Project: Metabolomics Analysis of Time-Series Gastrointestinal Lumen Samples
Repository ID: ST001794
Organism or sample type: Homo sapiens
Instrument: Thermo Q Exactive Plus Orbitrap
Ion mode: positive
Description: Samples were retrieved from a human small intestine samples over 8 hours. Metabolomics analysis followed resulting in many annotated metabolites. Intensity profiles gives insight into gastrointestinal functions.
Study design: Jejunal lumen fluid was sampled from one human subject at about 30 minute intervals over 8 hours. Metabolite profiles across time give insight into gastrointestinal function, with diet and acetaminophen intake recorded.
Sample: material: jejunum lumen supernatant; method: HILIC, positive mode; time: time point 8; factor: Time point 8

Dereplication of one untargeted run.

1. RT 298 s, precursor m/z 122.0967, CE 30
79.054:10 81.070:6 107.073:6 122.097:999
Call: Ion formula C8H12N+; adduct and structure open. Estimated probability 1.00.
Assigned peaks: m/z 122.097 precursor; m/z 107.073 C7H9N+•; m/z 81.070 C6H9+ loss of C2H3N; m/z 79.054 C6H7+ loss of C2H5N

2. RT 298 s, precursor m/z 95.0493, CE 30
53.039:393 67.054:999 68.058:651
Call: Ion formula C6H7O+; adduct and structure open. Estimated probability 0.97.
Ranked candidates for C6H6O [M+H]+: bicyclo[3.1.0]hex-1(5)-en-6-one, O=c1c2c1CCC2: 7%; 2-methyltricyclo[1.1.0.02,4]butane-1-carbaldehyde, CC12C3C1C32C=O: 3%; not listed: 90%
Assigned peaks: m/z 67.054 C5H7+ loss of CO; m/z 53.039 C4H5+ loss of C2H2O

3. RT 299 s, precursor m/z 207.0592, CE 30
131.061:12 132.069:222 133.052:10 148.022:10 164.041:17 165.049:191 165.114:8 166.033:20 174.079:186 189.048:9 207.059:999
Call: Ion C10H11N2OS+, likely [M+H]+ of C10H10N2OS; structure open. Class: Indoles and derivatives. Estimated probability 0.99.
Assigned peaks: m/z 207.059 precursor; m/z 189.048 C10H9N2S+ loss of H2O; m/z 174.079 C10H10N2O+•; m/z 166.033 C8H8NOS+ loss of C2H3N; m/z 165.049 C8H9N2S+ loss of C2H2O; m/z 148.022 C8H6NS+ loss of C2H5NO; m/z 132.069 C8H8N2+•; m/z 131.061 C8H7N2+ loss of C2H4OS

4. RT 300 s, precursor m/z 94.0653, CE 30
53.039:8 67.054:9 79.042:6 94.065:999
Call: Ion formula C6H8N+; adduct and structure open. Estimated probability 1.00.
Assigned peaks: m/z 94.065 precursor; m/z 79.042 C5H5N+•; m/z 67.054 C5H7+ loss of HCN; m/z 53.039 C4H5+ loss of C2H3N

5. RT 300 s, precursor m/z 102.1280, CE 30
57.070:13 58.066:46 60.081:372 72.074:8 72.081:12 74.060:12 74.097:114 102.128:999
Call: Ion formula C6H16N+; adduct and structure open. Estimated probability 1.00.
Assigned peaks: m/z 102.128 precursor; m/z 74.097 C4H12N+ loss of C2H4; m/z 60.081 C3H10N+ loss of C3H6; m/z 58.066 C3H8N+ loss of C3H8

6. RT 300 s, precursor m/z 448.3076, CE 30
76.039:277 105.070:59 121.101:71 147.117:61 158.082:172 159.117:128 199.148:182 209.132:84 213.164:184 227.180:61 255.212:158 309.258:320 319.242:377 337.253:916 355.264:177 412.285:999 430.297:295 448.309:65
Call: Ion formula C26H42NO5+; adduct and structure open. Class: Steroids and steroid derivatives. Estimated probability 1.00.
Assigned peaks: m/z 448.309 precursor; m/z 430.297 C26H40NO4+ loss of H2O; m/z 412.285 C26H38NO3+ loss of 2 H2O; m/z 355.264 C24H35O2+ loss of C2H7NO3; m/z 337.253 C24H33O+ loss of C2H9NO4; m/z 319.242 C24H31+ loss of C2H11NO5; m/z 309.258 C23H33+ loss of C3H9NO5; m/z 255.212 C19H27+ loss of C7H15NO5; m/z 227.180 C17H23+; m/z 213.164 C16H21+; m/z 209.132 C16H17+; m/z 199.148 C15H19+; m/z 159.117 C12H15+; m/z 158.082 C7H12NO3+; m/z 147.117 C11H15+; m/z 121.101 C9H13+; m/z 105.070 C8H9+; m/z 76.039 C2H6NO2+

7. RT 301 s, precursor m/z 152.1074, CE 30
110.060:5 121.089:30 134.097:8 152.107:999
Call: Ion C9H14NO+, likely [M+H]+ of C9H13NO; structure open. Estimated probability 0.94.
Assigned peaks: m/z 152.107 precursor; m/z 134.097 C9H12N+ loss of H2O; m/z 121.089 C8H11N+•; m/z 110.060 C6H8NO+ loss of C3H6

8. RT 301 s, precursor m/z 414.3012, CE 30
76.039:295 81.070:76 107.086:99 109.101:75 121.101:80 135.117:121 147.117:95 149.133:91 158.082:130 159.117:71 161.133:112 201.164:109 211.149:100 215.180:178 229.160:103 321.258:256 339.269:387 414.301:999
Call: Ion formula C26H40NO3+; adduct and structure open. May be an in-source fragment. Estimated probability 1.00.
Assigned peaks: m/z 414.301 precursor; m/z 339.269 C24H35O+ loss of C2H5NO2; m/z 321.258 C24H33+ loss of C2H7NO3; m/z 229.160 C16H21O+ loss of C10H19NO2; m/z 215.180 C16H23+ loss of C10H17NO3; m/z 211.149 C16H19+; m/z 201.164 C15H21+; m/z 161.133 C12H17+; m/z 159.117 C12H15+; m/z 158.082 C7H12NO3+; m/z 149.133 C11H17+; m/z 147.117 C11H15+; m/z 135.117 C10H15+; m/z 121.101 C9H13+; m/z 109.101 C8H13+; m/z 107.086 C8H11+; m/z 81.070 C6H9+; m/z 76.039 C2H6NO2+
